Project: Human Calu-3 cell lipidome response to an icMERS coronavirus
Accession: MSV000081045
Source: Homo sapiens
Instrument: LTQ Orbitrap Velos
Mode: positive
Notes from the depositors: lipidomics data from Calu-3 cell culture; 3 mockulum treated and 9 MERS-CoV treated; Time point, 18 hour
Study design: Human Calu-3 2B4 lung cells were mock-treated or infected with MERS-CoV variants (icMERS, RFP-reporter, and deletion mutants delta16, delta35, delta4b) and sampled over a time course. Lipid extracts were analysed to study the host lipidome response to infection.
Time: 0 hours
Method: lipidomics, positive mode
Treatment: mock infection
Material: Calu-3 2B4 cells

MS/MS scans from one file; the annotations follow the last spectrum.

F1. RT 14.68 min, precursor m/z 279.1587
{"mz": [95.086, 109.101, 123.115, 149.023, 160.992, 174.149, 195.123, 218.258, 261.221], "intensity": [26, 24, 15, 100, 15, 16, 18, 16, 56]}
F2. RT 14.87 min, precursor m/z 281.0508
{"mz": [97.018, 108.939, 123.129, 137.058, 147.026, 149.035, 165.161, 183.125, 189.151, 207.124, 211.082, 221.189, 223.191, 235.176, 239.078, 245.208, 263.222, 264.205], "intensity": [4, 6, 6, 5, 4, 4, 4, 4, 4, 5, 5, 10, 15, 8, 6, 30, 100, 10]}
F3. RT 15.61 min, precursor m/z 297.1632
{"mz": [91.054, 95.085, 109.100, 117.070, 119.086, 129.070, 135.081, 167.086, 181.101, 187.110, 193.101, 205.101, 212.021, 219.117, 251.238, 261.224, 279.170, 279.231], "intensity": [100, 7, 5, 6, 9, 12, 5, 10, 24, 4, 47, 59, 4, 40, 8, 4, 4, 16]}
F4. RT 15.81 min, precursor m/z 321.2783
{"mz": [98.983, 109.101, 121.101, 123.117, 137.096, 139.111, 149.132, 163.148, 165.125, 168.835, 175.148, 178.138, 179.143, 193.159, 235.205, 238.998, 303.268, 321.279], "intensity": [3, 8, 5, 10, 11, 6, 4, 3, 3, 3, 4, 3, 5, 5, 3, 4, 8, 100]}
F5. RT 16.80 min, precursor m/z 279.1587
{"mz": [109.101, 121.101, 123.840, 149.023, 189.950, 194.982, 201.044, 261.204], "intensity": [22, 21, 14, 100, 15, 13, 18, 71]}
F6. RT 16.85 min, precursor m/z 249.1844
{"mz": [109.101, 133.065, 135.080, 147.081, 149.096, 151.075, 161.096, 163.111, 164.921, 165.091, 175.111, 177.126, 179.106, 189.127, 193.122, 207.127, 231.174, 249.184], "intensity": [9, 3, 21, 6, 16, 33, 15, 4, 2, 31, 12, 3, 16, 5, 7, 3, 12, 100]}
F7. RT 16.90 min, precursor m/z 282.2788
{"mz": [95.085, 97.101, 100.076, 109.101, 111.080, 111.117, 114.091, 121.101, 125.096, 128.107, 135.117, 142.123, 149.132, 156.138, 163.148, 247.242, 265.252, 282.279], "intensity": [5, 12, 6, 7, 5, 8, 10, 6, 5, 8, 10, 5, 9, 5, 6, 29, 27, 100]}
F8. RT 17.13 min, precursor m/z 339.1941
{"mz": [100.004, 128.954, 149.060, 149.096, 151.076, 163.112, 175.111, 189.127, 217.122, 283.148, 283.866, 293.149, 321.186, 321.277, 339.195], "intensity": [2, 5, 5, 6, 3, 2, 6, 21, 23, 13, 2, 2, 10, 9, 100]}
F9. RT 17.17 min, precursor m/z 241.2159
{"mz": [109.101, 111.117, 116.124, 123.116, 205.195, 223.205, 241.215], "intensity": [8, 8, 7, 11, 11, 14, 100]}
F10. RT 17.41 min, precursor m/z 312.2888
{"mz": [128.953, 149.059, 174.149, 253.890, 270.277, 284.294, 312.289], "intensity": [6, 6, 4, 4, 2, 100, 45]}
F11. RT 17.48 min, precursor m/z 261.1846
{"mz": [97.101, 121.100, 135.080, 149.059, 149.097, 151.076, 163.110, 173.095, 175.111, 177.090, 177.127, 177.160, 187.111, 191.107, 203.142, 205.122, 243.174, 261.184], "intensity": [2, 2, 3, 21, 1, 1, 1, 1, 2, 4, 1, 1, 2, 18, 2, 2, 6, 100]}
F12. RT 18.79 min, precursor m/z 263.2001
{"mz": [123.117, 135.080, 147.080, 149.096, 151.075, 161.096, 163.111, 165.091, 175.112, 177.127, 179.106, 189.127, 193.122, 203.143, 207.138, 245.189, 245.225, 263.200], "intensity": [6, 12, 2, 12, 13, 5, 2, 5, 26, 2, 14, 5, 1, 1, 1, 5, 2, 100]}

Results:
F1 (279.1587): Ion C16H23O4+, likely [M+H]+ of C16H22O4; structure open. Likely class: Benzene and substituted derivatives.
Peaks: 95.086 = C7H11+ | 109.101 = C8H13+ | 149.023 = C8H5O3+
Possible structures for C16H22O4 [M+H]+ (probability): 30% Dibutyl phthalate, CCCCOC(=O)c1ccccc1C(=O)OCCCC | 5% Diisobutyl phthalate, CC(C)COC(=O)c1ccccc1C(=O)OCC(C)C | 3% Octyl hydrogen phthalate, CCCCCCCCOC(=O)c1ccccc1C(=O)O | 62% none of these
F2 (281.0508): No confident match or formula.
F3 (297.1632): Ion formula C23H21+; adduct and structure open.
Peaks: 91.054 = C7H7+ | 95.085 = C7H11+ | 109.100 = C8H13+ | 117.070 = C9H9+ | 119.086 = C9H11+ | 129.070 = C10H9+ | 167.086 = C13H11+ | 181.101 = C14H13+ | 193.101 = C15H13+ | 205.101 = C16H13+ | 219.117 = C17H15+
F4 (321.2783): Ion formula C21H37O2+; adduct and structure open.
Peaks: 109.101 = C8H13+ | 121.101 = C9H13+ | 123.117 = C9H15+ | 137.096 = C9H13O+ | 139.111 = C9H15O+ | 149.132 = C11H17+ | 163.148 = C12H19+ | 175.148 = C13H19+ | 179.143 = C12H19O+ | 235.205 = C16H27O+ | 303.268 = C21H35O+ | 321.279 = precursor
F5 (279.1587): Ion C16H23O4+, likely [M+H]+ of C16H22O4; structure open.
Peaks: 109.101 = C8H13+ | 121.101 = C9H13+ | 149.023 = C8H5O3+
Possible structures for C16H22O4 [M+H]+ (probability): 30% Dibutyl phthalate, CCCCOC(=O)c1ccccc1C(=O)OCCCC | 4% Octyl hydrogen phthalate, CCCCCCCCOC(=O)c1ccccc1C(=O)O | 4% Diisobutyl phthalate, CC(C)COC(=O)c1ccccc1C(=O)OCC(C)C | 62% none of these
F6 (249.1844): Ion C16H25O2+, likely [M+H]+ of C16H24O2; structure open.
Peaks: 109.101 = C8H13+ | 133.065 = C9H9O+ | 135.080 = C9H11O+ | 147.081 = C10H11O+ | 149.096 = C10H13O+ | 151.075 = C9H11O2+ | 161.096 = C11H13O+ | 163.111 = C11H15O+ | 165.091 = C10H13O2+ | 175.111 = C12H15O+ | 177.126 = C12H17O+ | 179.106 = C11H15O2+ | 189.127 = C13H17O+ | 193.122 = C12H17O2+ | 231.174 = C16H23O+ | 249.184 = precursor
F7 (282.2788): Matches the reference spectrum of FA 18:1 amide: C18H35NO, ion [M+H]+.
Peaks: 95.085 = C7H11+ | 97.101 = C7H13+ | 100.076 = C5H10NO+ | 109.101 = C8H13+ | 111.080 = C7H11O+ | 111.117 = C8H15+ | 114.091 = C6H12NO+ | 121.101 = C9H13+ | 125.096 = C8H13O+ | 128.107 = C7H14NO+ | 135.117 = C10H15+ | 142.123 = C8H16NO+ | 149.132 = C11H17+ | 156.138 = C9H18NO+ | 247.242 = C18H31+ | 265.252 = C18H33O+ | 282.279 = precursor
F8 (339.1941): Ion formula C22H27O3+; adduct and structure open.
Peaks: 149.060 = C9H9O2+ | 149.096 = C10H13O+ | 151.076 = C9H11O2+ | 163.112 = C11H15O+ | 175.111 = C12H15O+ | 189.127 = C13H17O+ | 217.122 = C14H17O2+ | 339.195 = precursor
F9 (241.2159): Ion C15H29O2+, likely [M+H]+ of C15H28O2; structure open.
Peaks: 109.101 = C8H13+ | 111.117 = C8H15+ | 123.116 = C9H15+ | 205.195 = C15H25+ | 223.205 = C15H27O+ | 241.215 = precursor
Possible structures for C15H28O2 [M+H]+ (probability): 43% 4-[2-(4-hydroxycyclohexyl)propan-2-yl]cyclohexan-1-ol, CC(C)(C1CCC(O)CC1)C1CCC(O)CC1 | 4% 2-[2-(2-hydroxycyclohexyl)propan-2-yl]cyclohexan-1-ol, CC(C)(C1CCCCC1O)C1CCCCC1O | 3% 7-(2,3-dimethylbutyl)-3,5,7-trimethyloxepan-2-one, CC1CC(C)C(=O)OC(C)(CC(C)C(C)C)C1 | 50% none of these
F10 (312.2888): Ion C19H38NO2+, likely [M+H]+ of C19H37NO2; structure open.
Peaks: 284.294 = C18H38NO+ | 312.289 = precursor
Possible structures for C19H37NO2 [M+H]+ (probability): 22% N-formyloctadecanamide, CCCCCCCCCCCCCCCCCC(=O)NC=O | 78% none of these
F11 (261.1846): Ion formula C17H25O2+; adduct and structure open.
Peaks: 97.101 = C7H13+ | 121.100 = C9H13+ | 135.080 = C9H11O+ | 149.059 = C9H9O2+ | 151.076 = C9H11O2+ | 173.095 = C12H13O+ | 175.111 = C12H15O+ | 177.090 = C11H13O2+ | 177.127 = C12H17O+ | 187.111 = C13H15O+ | 191.107 = C12H15O2+ | 203.142 = C14H19O+ | 205.122 = C13H17O2+ | 243.174 = C17H23O+ | 261.184 = precursor
F12 (263.2001): Ion formula C17H27O2+; adduct and structure open.
Peaks: 123.117 = C9H15+ | 135.080 = C9H11O+ | 147.080 = C10H11O+ | 149.096 = C10H13O+ | 151.075 = C9H11O2+ | 161.096 = C11H13O+ | 163.111 = C11H15O+ | 165.091 = C10H13O2+ | 175.112 = C12H15O+ | 177.127 = C12H17O+ | 179.106 = C11H15O2+ | 189.127 = C13H17O+ | 193.122 = C12H17O2+ | 203.143 = C14H19O+ | 207.138 = C13H19O2+ | 245.189 = C17H25O+ | 263.200 = precursor
